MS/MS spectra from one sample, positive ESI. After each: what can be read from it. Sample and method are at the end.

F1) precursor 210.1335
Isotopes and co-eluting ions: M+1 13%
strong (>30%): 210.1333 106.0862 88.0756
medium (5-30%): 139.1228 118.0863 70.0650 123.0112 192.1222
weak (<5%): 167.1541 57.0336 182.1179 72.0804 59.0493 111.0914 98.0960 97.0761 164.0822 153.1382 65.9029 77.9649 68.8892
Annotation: Composition C8H20NO5+; not identified further. Retention time: 583 s. Energy setting: 40.
Peaks: 57.0336: C3H5O+; 70.0650: C4H8N+; 72.0804: C4H10N+; 88.0756: C4H10NO+; 106.0862: C4H12NO2+; 118.0863: C5H12NO2+ loss of C3H8O3; 192.1222: C8H18NO4+ loss of H2O; 210.1333: C8H20NO5+ (precursor)

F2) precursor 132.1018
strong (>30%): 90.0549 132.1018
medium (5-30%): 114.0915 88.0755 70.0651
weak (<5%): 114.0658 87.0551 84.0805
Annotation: C6H14NO2+; most likely C6H13NO2 as [M+H]+. No structure assigned. Retention time: 583 s. Energy setting: 40.
Peaks: 70.0651: C4H8N+ loss of C2H6O2; 88.0755: C4H10NO+ loss of C2H4O; 90.0549: C3H8NO2+ loss of C3H6; 114.0915: C6H12NO+ loss of H2O; 132.1018: C6H14NO2+ (precursor)
Candidates for C6H13NO2 [M+H]+, with the chance of each: 2-(propan-2-ylamino)propanoic acid, CC(C)NC(C)C(=O)O: 5%; Leucine, CC(C)CC(N)C(=O)O: 5%; other: 90%

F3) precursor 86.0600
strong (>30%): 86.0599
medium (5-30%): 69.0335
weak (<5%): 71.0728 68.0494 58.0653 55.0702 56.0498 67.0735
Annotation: Composition C4H8NO+; not identified further. Retention time: 583 s. Energy setting: 40.
Peaks: 68.0494: C4H6N+ loss of H2O; 69.0335: C4H5O+ loss of NH3; 86.0599: C4H8NO+ (precursor)

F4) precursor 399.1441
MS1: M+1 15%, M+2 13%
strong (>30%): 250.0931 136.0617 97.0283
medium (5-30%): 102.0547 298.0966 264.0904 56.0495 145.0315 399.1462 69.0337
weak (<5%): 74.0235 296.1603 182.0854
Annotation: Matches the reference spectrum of S-adenosyl-L-methionine. Formula C15H22N6O5S, ion [M+H]+, structure C[S+](CCC(N)C(=O)[O-])CC1OC(n2cnc3c(N)ncnc32)C(O)C1O. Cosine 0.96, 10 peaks. Retention time: 583 s. Energy setting: 40.
Peaks: 56.0495: C3H6N+; 69.0337: C4H5O+; 74.0235: C2H4NO2+; 97.0283: C5H5O2+; 102.0547: C4H8NO2+; 136.0617: C5H6N5+ protonated adenine; 145.0315: C6H9O2S+; 250.0931: C10H12N5O3+ (piece *CC1OC(n2cnc3c(N)ncnc32)C(O)C1O); 298.0966: C11H16N5O3S+; 399.1462: C15H23N6O5S+ (precursor)

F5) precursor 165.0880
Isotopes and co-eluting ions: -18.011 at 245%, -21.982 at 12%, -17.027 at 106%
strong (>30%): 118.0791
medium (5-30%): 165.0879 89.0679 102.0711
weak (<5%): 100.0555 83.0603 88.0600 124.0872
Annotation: Not annotated. Retention time: 584 s. Energy setting: 40.

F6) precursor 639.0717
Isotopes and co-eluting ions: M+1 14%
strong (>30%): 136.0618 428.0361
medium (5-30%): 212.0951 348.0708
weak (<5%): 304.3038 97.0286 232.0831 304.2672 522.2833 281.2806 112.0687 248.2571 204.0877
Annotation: No annotation. Retention time: 584 s. Energy setting: 40.

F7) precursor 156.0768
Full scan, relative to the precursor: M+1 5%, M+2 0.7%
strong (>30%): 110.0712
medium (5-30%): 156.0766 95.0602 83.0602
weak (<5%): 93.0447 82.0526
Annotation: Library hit: histidine; C6H9N3O2; [M+H]+; c1ncc(CC(N)C(=O)O)[nH]1. Regioisomers cannot be ruled out by MS2. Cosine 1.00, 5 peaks. Retention time: 585 s. Energy setting: 40.
Peaks: 83.0602: C4H7N2+ (piece *Cc1cnc[nH]1); 93.0447: C5H5N2+ loss of CH5NO2; 95.0602: C5H7N2+ loss of CH3NO2; 110.0712: C5H8N3+ histidine immonium; 156.0766: C6H10N3O2+ (precursor)

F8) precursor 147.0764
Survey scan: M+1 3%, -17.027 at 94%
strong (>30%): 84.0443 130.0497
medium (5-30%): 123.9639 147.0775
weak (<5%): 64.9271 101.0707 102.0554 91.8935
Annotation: [M+H]+, C5H10N2O3, NC(=O)CCC(N)C(=O)O, Glutamine [level 2] Stereochemistry is not determined. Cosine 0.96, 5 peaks. Retention time: 585 s. Energy setting: 40.
Peaks: 84.0443: C4H6NO+ loss of CH5NO2; 101.0707: C4H9N2O+ loss of CH2O2; 102.0554: C4H8NO2+ loss of CH3NO; 130.0497: C5H8NO3+ loss of NH3; 147.0775: C5H11N2O3+ (precursor)

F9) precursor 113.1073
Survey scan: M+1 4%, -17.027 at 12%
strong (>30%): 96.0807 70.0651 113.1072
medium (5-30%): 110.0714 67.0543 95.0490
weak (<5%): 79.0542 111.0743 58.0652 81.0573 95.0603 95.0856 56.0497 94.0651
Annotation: Composition C6H13N2+; not identified further. Retention time: 585 s. Energy setting: 40.
Peaks: 67.0543: C5H7+ loss of CH6N2; 70.0651: C4H8N+ loss of C2H5N; 96.0807: C6H10N+ loss of NH3; 113.1072: C6H13N2+ (precursor)

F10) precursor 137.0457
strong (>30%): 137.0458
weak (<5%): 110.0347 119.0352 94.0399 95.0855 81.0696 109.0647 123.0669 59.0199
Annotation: Composition C5H5N4O+; not identified further. Likely class: Imidazopyrimidines. Possibly formed in the source. Retention time: 585 s. Energy setting: 40.
Peaks: 94.0399: C4H4N3+ loss of HNCO; 110.0347: C4H4N3O+ loss of HCN; 119.0352: C5H3N4+ loss of H2O; 137.0458: C5H5N4O+ (precursor)

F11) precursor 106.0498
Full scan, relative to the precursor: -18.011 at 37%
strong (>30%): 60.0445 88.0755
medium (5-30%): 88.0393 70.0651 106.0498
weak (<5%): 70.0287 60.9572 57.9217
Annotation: Composition C3H8NO3+; not identified further. Possibly formed in the source. Retention time: 586 s. Energy setting: 40.
Peaks: 60.0445: C2H6NO+ loss of CH2O2; 70.0287: C3H4NO+ loss of 2 H2O; 88.0393: C3H6NO2+ loss of H2O; 106.0498: C3H8NO3+ (precursor)

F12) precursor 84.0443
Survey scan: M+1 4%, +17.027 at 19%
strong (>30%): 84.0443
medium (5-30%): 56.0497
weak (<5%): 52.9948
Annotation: Composition C4H6NO+; not identified further. Possibly formed in the source. Retention time: 587 s. Energy setting: 40.
Peaks: 56.0497: C3H6N+ loss of CO; 84.0443: C4H6NO+ (precursor)

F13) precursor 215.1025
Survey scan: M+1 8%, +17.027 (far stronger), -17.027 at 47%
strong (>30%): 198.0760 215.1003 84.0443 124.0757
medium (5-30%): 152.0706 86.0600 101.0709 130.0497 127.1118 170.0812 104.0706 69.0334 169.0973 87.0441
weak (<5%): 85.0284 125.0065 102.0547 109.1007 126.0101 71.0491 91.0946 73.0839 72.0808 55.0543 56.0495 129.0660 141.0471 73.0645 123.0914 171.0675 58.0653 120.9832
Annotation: No confident match or formula. Retention time: 587 s. Energy setting: 40.

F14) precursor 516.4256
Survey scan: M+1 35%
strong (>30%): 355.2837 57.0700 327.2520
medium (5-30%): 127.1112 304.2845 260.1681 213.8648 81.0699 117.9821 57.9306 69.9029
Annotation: Composition C29H58NO6+; not identified further. Likely class: Glycerolipids. Retention time: 587 s. Energy setting: 40.
Peaks: 57.0700: C4H9+; 81.0699: C6H9+; 127.1112: C8H15O+; 304.2845: C17H38NO3+; 327.2520: C19H35O4+; 355.2837: C21H39O4+

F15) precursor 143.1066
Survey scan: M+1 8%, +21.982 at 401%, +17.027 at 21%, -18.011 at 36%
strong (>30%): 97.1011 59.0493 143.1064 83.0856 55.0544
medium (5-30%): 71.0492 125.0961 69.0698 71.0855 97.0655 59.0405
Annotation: C8H15O2+; most likely C8H14O2 as [M+H]+. No structure assigned. Retention time: 587 s. Energy setting: 40.
Peaks: 55.0544: C4H7+ loss of C4H8O2; 59.0493: C3H7O+ loss of C5H8O; 69.0698: C5H9+ loss of C3H6O2; 71.0492: C4H7O+ loss of C4H8O; 71.0855: C5H11+ loss of C3H4O2; 83.0856: C6H11+ loss of C2H4O2; 97.0655: C6H9O+ loss of C2H6O; 97.1011: C7H13+ loss of CH2O2; 125.0961: C8H13O+ loss of H2O; 143.1064: C8H15O2+ (precursor)

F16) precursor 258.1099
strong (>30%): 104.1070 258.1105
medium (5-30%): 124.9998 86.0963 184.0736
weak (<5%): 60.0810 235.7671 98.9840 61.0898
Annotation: Unknown. Retention time: 588 s. Energy setting: 40.

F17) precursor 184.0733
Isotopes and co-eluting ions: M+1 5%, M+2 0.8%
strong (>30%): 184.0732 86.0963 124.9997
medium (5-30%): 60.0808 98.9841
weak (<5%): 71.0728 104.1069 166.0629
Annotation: Composition C5H15NO4P+; not identified further. Possibly formed in the source. Retention time: 590 s. Energy setting: 40.
Peaks: 60.0808: C3H10N+; 86.0963: C5H12N+ loss of H3PO4; 98.9841: H4O4P+ loss of C5H11N; 104.1069: C5H14NO+ loss of HPO3; 124.9997: C2H6O4P+ loss of C3H9N; 184.0732: C5H15NO4P+ (precursor)

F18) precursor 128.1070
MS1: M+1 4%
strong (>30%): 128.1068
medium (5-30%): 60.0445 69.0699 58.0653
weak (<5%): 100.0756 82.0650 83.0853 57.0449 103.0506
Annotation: Composition C7H14NO+; not identified further. Retention time: 590 s. Energy setting: 40.
Peaks: 58.0653: C3H8N+ loss of C4H6O; 60.0445: C2H6NO+ loss of C5H8; 69.0699: C5H9+ loss of C2H5NO; 82.0650: C5H8N+ loss of C2H6O; 83.0853: C6H11+ loss of CH3NO; 100.0756: C5H10NO+ loss of C2H4; 128.1068: C7H14NO+ (precursor)

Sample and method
MS platform: Thermo Q Exactive HF-X Orbitrap
Study design: Untargeted metabolomics of mouse cortex and hippocampus compares normal daily sleep, rebound sleep after gentle sleep deprivation, and sickness sleep after LPS injection. All samples were collected at the same time of day to remove circadian effects.
Sample: run type: pooled QC; method: data-dependent MS/MS, positive mode; chromatography: HILIC; SeQuant ZIC- pHILIC (150 x 2.1mm,5um); material: Brain
Study: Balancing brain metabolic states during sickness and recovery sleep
